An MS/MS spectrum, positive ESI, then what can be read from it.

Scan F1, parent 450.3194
Mz 119.0857; intensity 18; ann C9H11+
Mz 133.0994; intensity 20; ann C10H13+
Mz 135.1164; intensity 28; ann C10H15+
Mz 137.0451; intensity 77
Mz 138.0506; intensity 22
Mz 145.1035; intensity 27
Mz 147.1175; intensity 25; ann C11H15+
Mz 149.1332; intensity 35; ann C11H17+
Mz 158.0850; intensity 32
Mz 161.1311; intensity 27; ann C12H17+
Mz 163.1138; intensity 20
Mz 177.1252; intensity 25; ann C12H17O+
Mz 185.1321; intensity 23; ann C14H17+
Mz 187.1473; intensity 16; ann C14H19+
Mz 189.1282; intensity 16
Mz 189.1619; intensity 19; ann C14H21+
Mz 199.1475; intensity 20; ann C15H19+
Mz 201.1660; intensity 37
Mz 203.1454; intensity 22
Mz 211.1495; intensity 38; ann C16H19+
Mz 212.1251; intensity 16
Mz 213.1637; intensity 25; ann C16H21+
Mz 215.1788; intensity 52; ann C16H23+
Mz 225.1640; intensity 26; ann C17H21+
Mz 227.1797; intensity 23; ann C17H23+
Mz 229.1560; intensity 43; ann C16H21O+
Mz 231.1752; intensity 20; ann C16H23O+
Mz 239.1795; intensity 16; ann C18H23+
Mz 243.1689; intensity 26
Mz 243.2076; intensity 23; ann C18H27+
Mz 278.1733; intensity 16
Mz 321.2539; intensity 63; ann C24H33+
Mz 339.2667; intensity 70; ann C24H35O+
Mz 340.2686; intensity 18
Mz 414.2972; intensity 100; ann C26H40NO3+ (2 H2O lost)
Mz 415.3016; intensity 36
[M+H]+ of C26H43NO5. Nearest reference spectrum glycodeoxycholic acid, OC1CC2C(CCC3CC(O)CCC32C)C2CCC(C(C)CCC(=O)NCC(=O)O)C12C; the fit is partial, so an isomer is as likely. Belongs to Steroids and steroid derivatives. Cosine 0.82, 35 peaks. Eluted at 5.7 min.

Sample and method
Source given for the study: animalia
MS platform: maXis
Preparation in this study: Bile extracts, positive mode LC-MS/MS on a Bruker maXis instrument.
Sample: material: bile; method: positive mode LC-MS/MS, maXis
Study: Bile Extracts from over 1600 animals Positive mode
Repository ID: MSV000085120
